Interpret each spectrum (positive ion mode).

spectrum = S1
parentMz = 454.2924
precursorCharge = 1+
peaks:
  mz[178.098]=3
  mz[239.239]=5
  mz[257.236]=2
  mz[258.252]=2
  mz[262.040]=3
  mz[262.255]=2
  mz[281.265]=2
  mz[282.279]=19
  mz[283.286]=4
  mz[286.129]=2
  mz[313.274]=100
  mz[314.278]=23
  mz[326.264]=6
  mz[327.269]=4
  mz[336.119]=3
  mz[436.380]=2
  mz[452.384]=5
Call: Fragments are those of a lysophosphatidylethanolamine. Mass fits LPE 16:0, C21H44NO7P, as [M+H]+. It comes off at 390 s.
Peak formulas, by exact mass: 282.279 C18H36NO+; 313.274 C19H37O3+

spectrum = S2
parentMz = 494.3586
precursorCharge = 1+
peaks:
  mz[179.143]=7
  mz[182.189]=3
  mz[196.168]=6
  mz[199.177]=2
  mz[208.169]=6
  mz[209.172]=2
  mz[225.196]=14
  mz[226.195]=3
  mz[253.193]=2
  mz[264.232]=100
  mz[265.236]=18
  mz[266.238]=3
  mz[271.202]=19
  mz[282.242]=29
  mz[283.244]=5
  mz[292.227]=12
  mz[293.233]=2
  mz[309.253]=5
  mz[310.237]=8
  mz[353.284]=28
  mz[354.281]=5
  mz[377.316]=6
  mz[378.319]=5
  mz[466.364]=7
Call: Ion C27H48N3O5+, likely [M+H]+ of C27H47N3O5; structure open. Class: Peptidomimetics. Estimated probability 0.98. It comes off at 412 s.
Peak formulas, by exact mass: 179.143 C12H19O+; 208.169 C13H22NO+; 225.196 C13H25N2O+; 264.232 C17H30NO+; 271.202 C14H27N2O3+; 282.242 C17H32NO2+; 292.227 C18H30NO2+; 309.253 C18H33N2O2+; 310.237 C18H32NO3+; 353.284 C25H37O+; 354.281 C24H36NO+; 377.316 C23H41N2O2+; 466.364 C26H48N3O4+ (loss of CO)

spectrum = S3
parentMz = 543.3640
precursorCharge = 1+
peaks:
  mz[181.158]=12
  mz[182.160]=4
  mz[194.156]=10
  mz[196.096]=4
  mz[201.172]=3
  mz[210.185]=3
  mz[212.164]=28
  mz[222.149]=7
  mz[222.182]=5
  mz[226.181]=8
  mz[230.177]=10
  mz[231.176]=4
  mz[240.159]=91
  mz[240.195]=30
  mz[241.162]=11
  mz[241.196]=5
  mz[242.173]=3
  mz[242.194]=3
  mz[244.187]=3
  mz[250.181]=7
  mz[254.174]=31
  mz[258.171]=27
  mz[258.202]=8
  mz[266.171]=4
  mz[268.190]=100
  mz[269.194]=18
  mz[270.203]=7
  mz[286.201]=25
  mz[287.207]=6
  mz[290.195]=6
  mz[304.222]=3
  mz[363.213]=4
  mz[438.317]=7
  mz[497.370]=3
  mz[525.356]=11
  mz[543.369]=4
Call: The ion is C28H51N2O8+. Estimated probability 1.00. It comes off at 416 s.
Peak formulas, by exact mass: 181.158 C12H21O+; 212.164 C12H22NO2+; 222.149 C13H20NO2+; 226.181 C13H24NO2+; 240.159 C13H22NO3+; 240.195 C14H26NO2+; 250.181 C15H24NO2+; 254.174 C14H24NO3+; 258.171 C13H24NO4+; 268.190 C15H26NO3+; 286.201 C15H28NO4+; 290.195 C14H28NO5+; 363.213 C16H31N2O7+; 543.369 C28H51N2O8+ (precursor)

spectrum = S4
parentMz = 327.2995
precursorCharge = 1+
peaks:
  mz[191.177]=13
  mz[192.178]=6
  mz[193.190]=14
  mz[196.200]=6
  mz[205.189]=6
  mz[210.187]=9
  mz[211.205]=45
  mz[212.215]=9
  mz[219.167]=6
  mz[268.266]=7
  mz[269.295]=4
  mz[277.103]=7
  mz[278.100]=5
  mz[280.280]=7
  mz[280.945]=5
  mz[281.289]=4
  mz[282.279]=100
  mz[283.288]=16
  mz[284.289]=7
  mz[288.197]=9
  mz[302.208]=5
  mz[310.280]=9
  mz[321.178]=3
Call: The ion is C19H39N2O2+. Estimated probability 0.96. It comes off at 430 s.
Peak formulas, by exact mass: 211.205 C14H27O+; 282.279 C18H36NO+ (loss of CH3NO)

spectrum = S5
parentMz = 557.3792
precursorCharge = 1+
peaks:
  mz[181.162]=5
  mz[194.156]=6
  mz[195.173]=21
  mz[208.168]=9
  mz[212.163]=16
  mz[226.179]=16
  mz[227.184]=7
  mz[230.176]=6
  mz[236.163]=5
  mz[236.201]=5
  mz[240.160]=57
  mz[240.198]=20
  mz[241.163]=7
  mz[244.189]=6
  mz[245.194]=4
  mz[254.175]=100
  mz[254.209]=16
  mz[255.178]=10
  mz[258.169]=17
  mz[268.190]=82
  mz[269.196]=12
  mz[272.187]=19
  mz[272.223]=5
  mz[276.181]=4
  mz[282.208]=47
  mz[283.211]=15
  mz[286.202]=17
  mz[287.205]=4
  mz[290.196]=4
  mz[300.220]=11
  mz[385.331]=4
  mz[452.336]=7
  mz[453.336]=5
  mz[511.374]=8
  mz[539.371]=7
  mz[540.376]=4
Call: Ion C29H53N2O8+, likely [M+H]+ of C29H52N2O8; structure open. Estimated probability 0.97. It comes off at 439 s.
Peak formulas, by exact mass: 195.173 C13H23O+; 226.179 C13H24NO2+; 236.163 C14H22NO2+; 236.201 C15H26NO+; 240.160 C13H22NO3+; 254.175 C14H24NO3+; 258.169 C13H24NO4+; 268.190 C15H26NO3+; 272.187 C17H24N2O+•; 272.223 C15H30NO3+; 282.208 C19H26N2+•; 286.202 C15H28NO4+; 300.220 C19H28N2O+•; 385.331 C23H45O4+; 452.336 C26H46NO5+; 511.374 C28H51N2O6+ (loss of CH2O2); 539.371 C29H51N2O7+ (loss of H2O)

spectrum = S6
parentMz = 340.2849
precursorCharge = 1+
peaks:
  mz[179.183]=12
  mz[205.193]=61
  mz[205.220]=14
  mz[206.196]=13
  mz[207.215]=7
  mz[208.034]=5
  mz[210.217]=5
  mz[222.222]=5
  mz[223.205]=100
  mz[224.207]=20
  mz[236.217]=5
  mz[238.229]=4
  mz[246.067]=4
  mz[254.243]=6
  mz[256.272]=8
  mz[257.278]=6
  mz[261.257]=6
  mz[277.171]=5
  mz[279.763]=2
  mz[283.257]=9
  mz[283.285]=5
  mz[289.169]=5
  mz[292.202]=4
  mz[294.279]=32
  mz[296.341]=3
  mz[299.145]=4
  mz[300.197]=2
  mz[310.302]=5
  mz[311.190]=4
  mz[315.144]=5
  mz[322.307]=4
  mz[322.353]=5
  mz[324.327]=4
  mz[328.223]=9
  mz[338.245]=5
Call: The ion is C20H38NO3+. Estimated probability 0.98. It comes off at 442 s.
Peak formulas, by exact mass: 222.222 C15H28N+; 223.205 C15H27O+; 261.257 C19H33+ (loss of CH5NO3); 294.279 C19H36NO+ (loss of CH2O2)

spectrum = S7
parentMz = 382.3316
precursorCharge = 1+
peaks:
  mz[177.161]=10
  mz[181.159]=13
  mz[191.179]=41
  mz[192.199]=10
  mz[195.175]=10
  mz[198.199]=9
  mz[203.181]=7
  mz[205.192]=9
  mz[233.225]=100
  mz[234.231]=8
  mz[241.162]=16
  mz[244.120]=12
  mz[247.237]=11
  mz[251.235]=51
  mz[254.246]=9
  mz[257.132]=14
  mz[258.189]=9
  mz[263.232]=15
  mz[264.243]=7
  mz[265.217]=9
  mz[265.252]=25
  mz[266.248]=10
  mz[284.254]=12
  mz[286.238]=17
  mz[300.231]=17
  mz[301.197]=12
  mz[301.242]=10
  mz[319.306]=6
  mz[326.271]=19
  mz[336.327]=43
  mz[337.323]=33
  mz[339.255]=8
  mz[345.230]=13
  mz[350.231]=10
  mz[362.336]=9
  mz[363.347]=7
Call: The ion is C23H44NO3+. Estimated probability 0.98. It comes off at 498 s.
Peak formulas, by exact mass: 181.159 C12H21O+; 191.179 C14H23+; 195.175 C13H23O+; 233.225 C17H29+; 265.217 C17H29O2+; 265.252 C18H33O+; 266.248 C17H32NO+; 286.238 C16H32NO3+ (loss of C7H12); 336.327 C22H42NO+ (loss of CH2O2)

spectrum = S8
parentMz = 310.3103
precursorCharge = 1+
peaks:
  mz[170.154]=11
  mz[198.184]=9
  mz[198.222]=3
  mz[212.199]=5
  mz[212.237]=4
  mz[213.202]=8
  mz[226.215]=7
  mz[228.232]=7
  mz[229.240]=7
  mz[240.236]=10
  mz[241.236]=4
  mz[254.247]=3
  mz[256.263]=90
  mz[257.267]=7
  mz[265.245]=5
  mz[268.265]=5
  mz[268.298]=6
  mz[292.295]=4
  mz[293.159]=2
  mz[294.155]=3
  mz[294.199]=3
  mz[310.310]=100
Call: The ion is C20H40NO+. Estimated probability 0.99. It comes off at 528 s.
Peak formulas, by exact mass: 170.154 C10H20NO+; 198.184 C12H24NO+; 212.237 C14H30N+ (loss of C6H10O); 228.232 C14H30NO+ (loss of C6H10); 256.263 C16H34NO+ (loss of C4H6); 268.265 C17H34NO+ (loss of C3H6); 310.310 C20H40NO+ (precursor)

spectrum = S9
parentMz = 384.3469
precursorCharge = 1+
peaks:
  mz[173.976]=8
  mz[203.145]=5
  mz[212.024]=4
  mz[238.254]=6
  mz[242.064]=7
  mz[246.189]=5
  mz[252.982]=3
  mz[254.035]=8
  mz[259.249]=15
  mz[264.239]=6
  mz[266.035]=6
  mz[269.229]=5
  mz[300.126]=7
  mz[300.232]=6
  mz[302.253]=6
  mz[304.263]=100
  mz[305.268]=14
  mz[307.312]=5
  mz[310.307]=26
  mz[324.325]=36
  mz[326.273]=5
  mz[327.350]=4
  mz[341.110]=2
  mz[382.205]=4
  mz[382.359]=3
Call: The ion is C23H46NO3+. Estimated probability 0.98. It comes off at 542 s.
Peak formulas, by exact mass: 304.263 C20H34NO+ (loss of C3H12O2); 324.325 C21H42NO+ (loss of C2H4O2)

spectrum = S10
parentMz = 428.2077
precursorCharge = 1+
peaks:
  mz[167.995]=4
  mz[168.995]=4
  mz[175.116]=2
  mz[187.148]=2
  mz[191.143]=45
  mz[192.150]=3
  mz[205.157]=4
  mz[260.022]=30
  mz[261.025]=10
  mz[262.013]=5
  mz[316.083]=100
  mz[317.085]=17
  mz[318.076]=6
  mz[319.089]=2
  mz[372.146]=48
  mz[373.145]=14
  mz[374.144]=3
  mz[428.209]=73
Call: Ion C25H34NOS2+, likely [M+H]+ of C25H33NOS2; structure open. Estimated probability 0.96. It comes off at 568 s.
Peak formulas, by exact mass: 191.143 C13H19O+; 316.083 C17H18NOS2+; 372.146 C21H26NOS2+ (loss of C4H8); 428.209 C25H34NOS2+ (precursor)

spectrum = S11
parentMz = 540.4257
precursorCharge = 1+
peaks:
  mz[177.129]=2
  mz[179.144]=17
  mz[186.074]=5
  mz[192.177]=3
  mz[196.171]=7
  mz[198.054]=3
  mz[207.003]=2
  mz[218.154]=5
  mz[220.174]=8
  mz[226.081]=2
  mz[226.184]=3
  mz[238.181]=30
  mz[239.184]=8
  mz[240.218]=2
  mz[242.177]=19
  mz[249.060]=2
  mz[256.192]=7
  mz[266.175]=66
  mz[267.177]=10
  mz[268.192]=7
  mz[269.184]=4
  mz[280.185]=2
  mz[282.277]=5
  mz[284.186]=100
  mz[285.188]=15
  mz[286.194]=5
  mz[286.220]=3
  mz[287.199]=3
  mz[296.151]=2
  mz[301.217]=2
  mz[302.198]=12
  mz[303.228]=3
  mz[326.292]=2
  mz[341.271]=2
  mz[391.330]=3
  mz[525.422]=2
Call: Ion C31H58NO6+, likely [M+H]+ of C31H57NO6; structure open. Class: Carboxylic acids and derivatives. Estimated probability 0.93. It comes off at 570 s.
Peak formulas, by exact mass: 218.154 C14H20NO+; 238.181 C14H24NO2+; 266.175 C15H24NO3+; 284.186 C15H26NO4+

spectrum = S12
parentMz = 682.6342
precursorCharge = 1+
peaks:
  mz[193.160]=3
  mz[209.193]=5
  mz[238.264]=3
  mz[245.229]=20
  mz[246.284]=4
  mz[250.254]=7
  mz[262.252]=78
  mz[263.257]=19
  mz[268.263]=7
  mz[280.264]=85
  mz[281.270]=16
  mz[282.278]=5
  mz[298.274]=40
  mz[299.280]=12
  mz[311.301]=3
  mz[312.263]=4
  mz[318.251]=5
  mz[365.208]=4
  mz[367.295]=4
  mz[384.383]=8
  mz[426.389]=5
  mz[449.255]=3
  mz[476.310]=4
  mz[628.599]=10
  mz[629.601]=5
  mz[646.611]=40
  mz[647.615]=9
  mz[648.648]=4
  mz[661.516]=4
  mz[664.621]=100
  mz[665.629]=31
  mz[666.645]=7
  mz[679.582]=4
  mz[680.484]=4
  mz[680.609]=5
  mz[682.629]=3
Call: Ion C42H84NO5+, likely [M+H]+ of C42H83NO5; structure open. Class: Sphingolipids. Estimated probability 0.96. It comes off at 634 s.
Peak formulas, by exact mass: 250.254 C17H32N+; 262.252 C18H32N+; 268.263 C17H34NO+; 280.264 C18H34NO+; 282.278 C18H36NO+; 298.274 C18H36NO2+; 384.383 C24H50NO2+; 646.611 C42H80NO3+ (loss of 2 H2O); 664.621 C42H82NO4+ (loss of H2O); 682.629 C42H84NO5+ (precursor)

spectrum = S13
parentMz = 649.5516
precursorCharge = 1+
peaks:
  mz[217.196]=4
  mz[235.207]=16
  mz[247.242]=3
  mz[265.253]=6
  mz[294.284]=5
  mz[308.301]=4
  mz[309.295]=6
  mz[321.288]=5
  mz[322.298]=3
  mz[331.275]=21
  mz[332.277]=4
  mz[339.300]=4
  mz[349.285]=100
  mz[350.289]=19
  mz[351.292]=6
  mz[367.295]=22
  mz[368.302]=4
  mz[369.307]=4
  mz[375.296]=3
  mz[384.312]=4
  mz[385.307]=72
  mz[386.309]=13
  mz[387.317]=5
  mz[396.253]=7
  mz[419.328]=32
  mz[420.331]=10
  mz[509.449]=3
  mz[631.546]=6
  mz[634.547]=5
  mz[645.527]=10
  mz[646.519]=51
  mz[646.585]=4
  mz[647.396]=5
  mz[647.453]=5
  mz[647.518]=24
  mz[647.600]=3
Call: Ion C39H73N2O5+, likely [M+H]+ of C39H72N2O5; structure open. Estimated probability 0.92. It comes off at 651 s.
Peak formulas, by exact mass: 265.253 C18H33O+; 331.275 C21H35N2O+; 339.300 C20H39N2O2+; 349.285 C21H37N2O2+; 367.295 C21H39N2O3+; 384.312 C22H42NO4+; 385.307 C21H41N2O4+; 419.328 C25H43N2O3+

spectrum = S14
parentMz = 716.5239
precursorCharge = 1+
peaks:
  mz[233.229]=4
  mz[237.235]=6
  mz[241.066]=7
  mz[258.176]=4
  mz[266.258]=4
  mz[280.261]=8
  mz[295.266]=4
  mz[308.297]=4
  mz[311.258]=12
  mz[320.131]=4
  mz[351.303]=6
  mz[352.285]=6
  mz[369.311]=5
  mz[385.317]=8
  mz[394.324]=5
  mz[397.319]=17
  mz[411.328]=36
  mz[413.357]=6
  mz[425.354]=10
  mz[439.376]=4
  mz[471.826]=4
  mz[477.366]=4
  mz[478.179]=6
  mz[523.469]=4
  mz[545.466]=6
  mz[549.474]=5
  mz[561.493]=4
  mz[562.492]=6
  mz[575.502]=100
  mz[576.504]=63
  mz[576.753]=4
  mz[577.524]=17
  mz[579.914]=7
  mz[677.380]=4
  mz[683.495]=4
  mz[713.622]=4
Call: Fragments are those of a phosphatidylethanolamine. Mass fits PE 34:2, C39H74NO8P, as [M+H]+. Sum composition; the individual chains are not resolved. It comes off at 731 s.
Peak formulas, by exact mass: 311.258 C19H35O3+; 352.285 C21H38NO3+; 439.376 C27H51O4+; 575.502 C37H67O4+

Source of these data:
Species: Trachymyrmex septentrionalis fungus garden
Mass spectrometer: maXis
Study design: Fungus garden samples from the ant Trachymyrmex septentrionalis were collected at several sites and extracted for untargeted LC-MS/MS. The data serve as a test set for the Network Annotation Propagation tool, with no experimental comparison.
Method: C18 reversed phase, ESI, maXis Q-TOF
Extract: dichloromethane/methanol
Material: fungus garden
Title: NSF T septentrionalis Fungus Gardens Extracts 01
